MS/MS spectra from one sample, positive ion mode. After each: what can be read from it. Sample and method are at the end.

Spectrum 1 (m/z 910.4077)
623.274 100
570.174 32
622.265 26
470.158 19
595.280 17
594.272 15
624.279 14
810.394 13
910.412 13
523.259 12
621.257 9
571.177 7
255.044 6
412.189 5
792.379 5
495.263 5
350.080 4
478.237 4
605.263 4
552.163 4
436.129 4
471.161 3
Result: Unassigned. Retention time: 322 s.

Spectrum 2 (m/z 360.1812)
270.149 100 C17H20NO2+ (loss of C3H6O3)
282.149 92 C18H20NO2+ (loss of C2H6O3)
300.160 87 C18H22NO3+ (loss of C2H4O2)
360.181 42 C20H26NO5+ precursor
296.165 39 C19H22NO2+ (loss of CH2O2 + H2O)
314.176 24 C19H24NO3+ (loss of CH2O2)
258.149 24 C16H20NO2+ (loss of C4H6O3)
324.160 21 C20H22NO3+ (loss of 2 H2O)
103.039 19 C4H7O3+
254.154 18 C17H20NO+ (loss of C3H6O4)
342.171 13 C20H24NO4+ (loss of H2O)
301.163 10
283.153 10
214.087 10 C13H12NO2+ (loss of C7H14O3)
123.081 8 C8H11O+
298.144 7 C18H20NO3+ (loss of C2H6O2)
312.160 6 C19H22NO3+ (loss of CH4O2)
224.144 6 C16H18N+ (loss of C4H8O5)
271.153 6
278.155 5 C19H20NO+ (loss of CH6O4)
236.144 5 C17H18N+ (loss of C3H8O5)
177.087 4
Result: Likely formula C20H25NO5 ([M+H]+, ion C20H26NO5+). Retention time: 302 s.

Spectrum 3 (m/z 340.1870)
181.097 100 C9H13N2O2+ (loss of C7H13NO3)
209.092 82 C10H13N2O3+ (loss of C6H13NO2)
132.102 75 C6H14NO2+
229.155 8 C11H21N2O3+ (loss of C5H5NO2)
210.096 5
340.189 5 C16H26N3O5+ precursor
182.101 5
317.129 4
322.177 3
Result: Likely formula C16H25N3O5 ([M+H]+, ion C16H26N3O5+). Retention time: 138 s.
Ranked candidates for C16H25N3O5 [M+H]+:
CCC(C)C(NC(=O)C1CCCN1C(=O)C1CCC(=O)N1)C(=O)O (in silico): 7%
CC(C)CC(NC(=O)C1CCCN1C(=O)C1CCC(=O)N1)C(=O)O (in silico): 4%
something else: 89%

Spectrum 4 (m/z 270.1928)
270.193 100 C12H24N5O2+ precursor
211.144 42 C11H19N2O2+ (loss of CH5N3)
253.166 14 C12H21N4O2+ (loss of NH3)
183.149 4 C10H19N2O+ (loss of C2H5N3O)
165.055 2
212.148 2
210.160 1
123.081 1
228.171 1
Result: Likely formula C12H23N5O2 ([M+H]+, ion C12H24N5O2+). Retention time: 44 s.
Ranked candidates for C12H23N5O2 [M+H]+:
cyclo(L-Leu-Arg), CC(C)CC1NC(=O)C(CCCNC(=N)N)NC1=O: 43%
CCC(C)C1NC(=O)C(CCCNC(=N)N)NC1=O (in silico): 4%
something else: 53%

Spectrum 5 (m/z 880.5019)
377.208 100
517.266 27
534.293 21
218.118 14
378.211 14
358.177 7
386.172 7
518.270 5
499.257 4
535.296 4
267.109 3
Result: No annotation. Retention time: 195 s.

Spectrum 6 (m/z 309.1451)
204.102 100 C12H14NO2+ (loss of C3H7NO3)
121.065 72 C8H9O+ (loss of C7H12N2O4)
130.050 44 C5H8NO3+ (loss of C10H13NO2)
249.124 36 C13H17N2O3+ (loss of C2H4O2)
138.092 33 C8H12NO+ (loss of C7H9NO4)
221.129 28 C12H17N2O2+ (loss of C3H4O3)
267.134 16 C13H19N2O4+ (loss of C2H2O)
263.140 14 C14H19N2O3+ (loss of CH2O2)
172.061 10 C7H10NO4+ (loss of C8H11NO)
250.108 9 C13H16NO4+ (loss of C2H5NO)
203.118 9 C12H15N2O+ (loss of C3H6O4)
309.145 8 C15H21N2O5+ precursor
205.106 7
291.135 7 C15H19N2O4+ (loss of H2O)
166.073 6
126.055 4 C6H8NO2+ (loss of C9H13NO3)
250.127 4
Result: Likely formula C15H20N2O5 ([M+H]+, ion C15H21N2O5+). Retention time: 113 s.
Ranked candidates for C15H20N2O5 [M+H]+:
CC(=O)NC(CCC(=O)NCCc1ccc(O)cc1)C(=O)O (in silico): 15%
CC(=O)NC(CCC(=O)O)C(=O)NCCc1ccc(O)cc1: 9%
something else: 76%

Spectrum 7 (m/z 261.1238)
261.124 100 C14H17N2O3+ precursor
136.076 50 C8H10NO+ (loss of C6H7NO2)
233.129 10 C13H17N2O2+ (loss of CO)
155.082 10 C7H11N2O2+ (loss of C7H6O)
107.049 8 C7H7O+ (loss of C7H10N2O2)
147.044 4 C9H7O2+ (loss of C5H10N2O)
137.079 2
154.074 2
Result: Tentative: cyclo(tyrosyl-prolyl) (C14H16N2O3, [M+H]+), O=C1NC(Cc2ccc(O)cc2)C(=O)N2CCCC12, or a close isomer. Retention time: 93 s.

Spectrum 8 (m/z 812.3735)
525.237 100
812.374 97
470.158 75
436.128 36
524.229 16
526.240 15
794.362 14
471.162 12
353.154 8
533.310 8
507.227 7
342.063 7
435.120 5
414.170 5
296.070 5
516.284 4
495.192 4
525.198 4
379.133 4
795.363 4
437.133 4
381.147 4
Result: No confident match or formula. Retention time: 168 s.

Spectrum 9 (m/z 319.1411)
273.135 100 C14H17N4O2+ (loss of CH2O2)
205.072 57 C9H9N4O2+ (loss of C6H10O2)
319.141 13 C15H19N4O4+ precursor
274.139 8
206.056 8 C9H8N3O3+ (loss of C6H11NO)
255.125 3
Result: Likely formula C15H18N4O4 ([M+H]+, ion C15H19N4O4+). Retention time: 239 s.
Ranked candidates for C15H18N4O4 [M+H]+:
CCC(C)C(NC(=O)c1ccc2nc(C)[nH]c(=O)c2n1)C(=O)O (in silico): 15%
something else: 85%

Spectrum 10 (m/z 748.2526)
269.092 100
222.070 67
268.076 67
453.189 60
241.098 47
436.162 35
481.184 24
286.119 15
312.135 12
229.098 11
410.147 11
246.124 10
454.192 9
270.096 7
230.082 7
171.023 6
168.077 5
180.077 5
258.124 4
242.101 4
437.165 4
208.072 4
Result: No confident match or formula. Retention time: 222 s.

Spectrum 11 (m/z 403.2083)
403.208 100 C18H31N2O8+ precursor
244.118 76 C11H18NO5+ (loss of C7H13NO3)
319.166 35 C17H23N2O4+ (loss of CH8O4)
367.187 28 C18H27N2O6+ (loss of 2 H2O)
385.197 21 C18H29N2O7+ (loss of H2O)
241.155 19 C12H21N2O3+ (loss of C6H10O5)
208.097 9 C11H14NO3+ (loss of C7H17NO5)
226.108 9 C11H16NO4+ (loss of C7H15NO4)
251.140 6 C13H19N2O3+ (loss of C5H12O5)
195.149 6 C11H19N2O+
349.177 6 C18H25N2O5+ (loss of 3 H2O)
272.113 6 C12H18NO6+ (loss of C6H13NO2)
100.076 5 C5H10NO+
196.097 5 C10H14NO3+
245.122 5
337.176 4 C17H25N2O5+ (loss of CH6O3)
217.130 4
368.191 3
320.169 3
227.175 3
112.076 3
273.161 3
Result: Likely formula C18H30N2O8 ([M+H]+, ion C18H31N2O8+). Likely class: Carboxylic acids and derivatives. Retention time: 132 s.

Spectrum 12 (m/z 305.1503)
305.150 100 C16H21N2O4+ precursor
112.076 92 C6H10NO+ (loss of C10H11NO3)
208.097 17 C11H14NO3+ (loss of C5H7NO)
259.145 10 C15H19N2O2+ (loss of CH2O2)
218.118 5 C13H16NO2+ (loss of C3H5NO2)
287.139 5 C16H19N2O3+ (loss of H2O)
264.123 4 C14H18NO4+ (loss of C2H3N)
219.113 3
200.107 3
Result: Likely formula C16H20N2O4 ([M+H]+, ion C16H21N2O4+). Likely class: Carboxylic acids and derivatives. Retention time: 122 s.
Ranked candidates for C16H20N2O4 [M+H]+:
CC(=O)N1CCCC1C(=O)NC(Cc1ccccc1)C(=O)O: 23%
CC(=O)NC(Cc1ccccc1)C(=O)N1CCCC1C(=O)O: 4%
something else: 73%

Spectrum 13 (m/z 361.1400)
273.124 100 C15H17N2O3+ (loss of C3H4O3)
301.119 67 C16H17N2O4+ (loss of C2H4O2)
283.108 44 C16H15N2O3+ (loss of C2H6O3)
255.113 38 C15H15N2O2+ (loss of C3H6O4)
361.140 36 C18H21N2O6+ precursor
333.145 31 C17H21N2O5+ (loss of CO)
315.135 24 C17H19N2O4+ (loss of CH2O2)
343.130 23 C18H19N2O5+ (loss of H2O)
178.087 14 C10H12NO2+ (loss of C8H9NO4)
297.124 8 C17H17N2O3+ (loss of CH2O2 + H2O)
227.118 7 C14H15N2O+ (loss of C4H6O5)
302.123 7
274.127 7
325.119 4 C18H17N2O4+ (loss of 2 H2O)
177.087 4 C6H13N2O4+ (loss of C12H8O2)
115.087 4
271.108 4
131.082 4
334.149 3
159.077 3
343.163 3
Result: Likely formula C18H20N2O6 ([M+H]+, ion C18H21N2O6+). Retention time: 209 s.
Ranked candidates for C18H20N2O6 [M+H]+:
CC1=C(CCC(=O)O)C(=Cc2[nH]c(C=O)c(C)c2CCC(=O)O)NC1=O (in silico): 9%
Cc1c(-c2[nH]c(C=O)c(CCC(=O)O)c2C)[nH]c(C=O)c1CCC(=O)O (in silico): 3%
Cc1c(C=O)[nH]c(-c2[nH]c(C=O)c(C)c2CCC(=O)O)c1CCC(=O)O (in silico): 3%
something else: 85%

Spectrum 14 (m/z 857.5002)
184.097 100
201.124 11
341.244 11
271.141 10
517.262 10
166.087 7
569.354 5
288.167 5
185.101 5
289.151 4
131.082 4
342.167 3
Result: No confident match or formula. Retention time: 323 s.

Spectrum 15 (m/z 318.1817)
259.145 100 C15H19N2O2+ (loss of C2H5NO)
276.171 80 C15H22N3O2+ (loss of C2H2O)
318.182 69 C17H24N3O3+ precursor
258.160 9 C15H20N3O+ (loss of C2H4O2)
260.148 9
277.175 7
126.092 7 C7H12NO+ (loss of C10H12N2O2)
231.150 5 C14H19N2O+ (loss of C3H5NO2)
300.171 3
Result: Likely formula C17H23N3O3 ([M+H]+, ion C17H24N3O3+). Likely class: Carboxylic acids and derivatives. Retention time: 144 s.
Ranked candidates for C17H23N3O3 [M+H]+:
CC(=O)NCCCCC1NC(=O)C(Cc2ccccc2)NC1=O (in silico): 17%
something else: 83%

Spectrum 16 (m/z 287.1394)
269.129 100 C16H17N2O2+ (loss of H2O)
287.139 61 C16H19N2O3+ precursor
128.071 20 C6H10NO2+ (loss of C10H9NO)
269.150 14
270.132 8
116.071 6 C5H10NO2+ (loss of C11H9NO)
241.155 4
251.118 3
Result: Best ion formula, uncertain: C16H19N2O3+. Retention time: 130 s.
Ranked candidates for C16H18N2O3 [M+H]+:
OCC(O)C(O)CCc1nccc2c1[nH]c1ccccc12 (in silico): 12%
Epiisopiloturine, Cn1cnc(CC2COC(=O)C2C(O)c2ccccc2)c1: 5%
Pilosine, Cn1cncc1CC1COC(=O)C1C(O)c1ccccc1: 4%
something else: 79%

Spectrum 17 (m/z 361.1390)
273.124 100 C15H17N2O3+ (loss of C3H4O3)
301.119 68 C16H17N2O4+ (loss of C2H4O2)
283.108 46 C16H15N2O3+ (loss of C2H6O3)
217.134 37 C13H17N2O+ (loss of C5H4O5)
255.113 34 C15H15N2O2+ (loss of C3H6O4)
361.140 32 C18H21N2O6+ precursor
333.145 27 C17H21N2O5+ (loss of CO)
315.134 22 C17H19N2O4+ (loss of CH2O2)
343.130 19 C18H19N2O5+ (loss of H2O)
170.060 18 C11H8NO+ (loss of C7H13NO5)
178.086 14 C10H12NO2+ (loss of C8H9NO4)
245.129 12 C14H17N2O2+ (loss of C4H4O4)
218.137 10
274.127 9
116.071 9 C5H10NO2+
227.118 6 C14H15N2O+ (loss of C4H6O5)
297.124 6 C17H17N2O3+ (loss of CH2O2 + H2O)
200.107 6 C13H14NO+ (loss of C5H7NO5)
246.132 6
302.122 5
188.071 4 C11H10NO2+ (loss of C7H11NO4)
211.075 4 C14H11O2+ (loss of C4H10N2O4)
Result: Likely formula C18H20N2O6 ([M+H]+, ion C18H21N2O6+). Retention time: 167 s.

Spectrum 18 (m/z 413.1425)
281.100 100 C10H13N6O4+ (*n1cnc2c(NC(=O)NC(C(=O)O)C(C)O)ncnc21)
162.041 70 C6H4N5O+
136.062 60 C5H6N5+ protonated adenine
120.066 20 C4H10NO3+ (*NC(C(=O)O)C(C)O)
282.104 6
Result: [M+H]+ of N6-Threonylcarbamoyladenosine (C15H20N6O8); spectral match. CC(O)C(NC(=O)Nc1ncnc2c1ncn2C1OC(CO)C(O)C1O)C(=O)O. Retention time: 106 s.

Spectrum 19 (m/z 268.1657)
209.129 100 C11H17N2O2+ (loss of C2H5NO)
268.166 92 C13H22N3O3+ precursor
226.155 54 C11H20N3O2+ (loss of C2H2O)
210.132 5
250.155 3
Result: The ion is C13H22N3O3+. Likely class: Carboxylic acids and derivatives. Retention time: 72 s.

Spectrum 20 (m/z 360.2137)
247.129 100 C10H19N2O5+ (loss of C6H11NO)
201.124 70 C9H17N2O3+ (loss of C7H13NO3)
229.119 39 C10H17N2O4+ (loss of C6H13NO2)
243.134 16 C11H19N2O4+ (loss of C5H11NO2)
227.123 9 C7H19N2O6+ (loss of C9H11N)
217.134 9 C13H17N2O+ (loss of C3H13NO5)
132.102 9 C6H14NO2+
248.133 7
360.214 7 C16H30N3O6+ precursor
226.119 6 C10H16N3O3+ (loss of C6H14O3)
183.113 5 C9H15N2O2+ (loss of C7H15NO4)
215.140 5 C10H19N2O3+ (loss of C6H11NO3)
102.055 5 C4H8NO2+
241.097 4
245.129 4
116.071 4
202.127 4
197.129 3
174.135 3
228.125 3
Result: Likely formula C16H29N3O6 ([M+H]+, ion C16H30N3O6+). Retention time: 130 s.

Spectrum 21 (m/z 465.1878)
303.135 100 C16H19N2O4+ (loss of C6H10O5)
285.124 76 C16H17N2O3+ (loss of C6H12O6)
465.188 66 C22H29N2O9+ precursor
447.177 28 C22H27N2O8+ (loss of H2O)
304.138 9
286.127 8
428.183 6
448.182 5
429.187 4
195.092 4 C13H11N2+
Result: Likely formula C22H28N2O9 ([M+H]+, ion C22H29N2O9+). Retention time: 107 s.

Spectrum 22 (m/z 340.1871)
323.161 100 C16H23N2O5+ (loss of NH3)
243.134 98 C11H19N2O4+ (loss of C5H7NO)
340.187 97 C16H26N3O5+ precursor
197.129 41 C10H17N2O2+ (loss of C6H9NO3)
297.181 35 C15H25N2O4+ (loss of HNCO)
181.098 29 C9H13N2O2+ (loss of C7H13NO3)
294.182 21 C15H24N3O3+ (loss of CH2O2)
138.092 17 C8H12NO+
253.155 10 C13H21N2O3+ (loss of C3H5NO2)
324.164 9
277.155 8 C15H21N2O3+ (loss of CH5NO2)
278.093 8
296.161 7 C14H22N3O4+ (loss of C2H4O)
244.138 7
295.166 6 C15H23N2O4+ (loss of CH3NO)
199.108 4 C9H15N2O3+ (loss of C7H11NO2)
165.066 4
225.124 3
243.077 3
165.103 3
294.113 3
Result: The ion is C16H26N3O5+. Retention time: 208 s.

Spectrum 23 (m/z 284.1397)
130.065 100 C9H8N+ indolylmethyl (quinolinium)
284.140 26 C16H18N3O2+ precursor
170.060 14 C11H8NO+ (loss of C5H10N2O)
132.081 8 C9H10N+ (*Cc1c[nH]c2ccccc12)
131.069 6
Result: [M+H]+, C16H17N3O2, O=C1NC(Cc2c[nH]c3ccccc23)C(=O)N2CCCC12, cyclo(L-Trp-L-Pro) [level 2] A positional isomer or stereoisomer could give the same spectrum. Retention time: 181 s.

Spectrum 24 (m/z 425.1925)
389.171 100 C20H25N2O6+ (loss of 2 H2O)
341.150 96 C19H21N2O4+ (loss of CH8O4)
263.140 29 C14H19N2O3+ (loss of C6H10O5)
390.175 17
264.124 16 C14H18NO4+ (loss of C6H11NO4)
116.071 15 C5H10NO2+
407.182 15 C20H27N2O7+ (loss of H2O)
342.154 11
371.161 9 C20H23N2O5+ (loss of 3 H2O)
310.128 8 C15H20NO6+ (loss of C5H9NO2)
120.081 5 C8H10N+
246.113 4 C14H16NO3+ (loss of C6H13NO5)
408.185 3
289.155 3
244.097 3
198.092 3
Result: Likely formula C20H28N2O8 ([M+H]+, ion C20H29N2O8+). Retention time: 126 s.
Ranked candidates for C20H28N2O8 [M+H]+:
O=C(CNC(Cc1ccccc1)C(=O)N1CCCC1C(=O)O)C(O)C(O)C(O)CO (in silico): 16%
O=C(O)C1CCCN1C(=O)C(Cc1ccccc1)NCC1(O)OC(CO)C(O)C1O (in silico): 3%
something else: 81%

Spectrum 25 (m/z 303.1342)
285.124 100 C16H17N2O3+ (loss of H2O)
303.134 70 C16H19N2O4+ precursor
130.065 28 C9H8N+ (loss of C7H11NO4)
195.092 19 C13H11N2+ (loss of C3H8O4)
144.102 17 C7H14NO2+ (loss of C9H5NO2)
286.127 9
131.069 7
143.118 5
126.092 5 C7H12NO+ (loss of C9H7NO3)
157.134 3
Result: Likely formula C16H18N2O4 ([M+H]+, ion C16H19N2O4+). Retention time: 115 s.
Ranked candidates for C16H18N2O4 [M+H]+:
Aspergillspin B, OCC(O)C(O)CC(O)c1nccc2c1[nH]c1ccccc12: 53%
something else: 47%

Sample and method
Species: Streptomyces sp.
Mass spectrometer: Q Exactive
Time: 14 days
Extract: methanol
Method: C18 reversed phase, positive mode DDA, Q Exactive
Material: culture extract
Medium: ISP-2 agar
Data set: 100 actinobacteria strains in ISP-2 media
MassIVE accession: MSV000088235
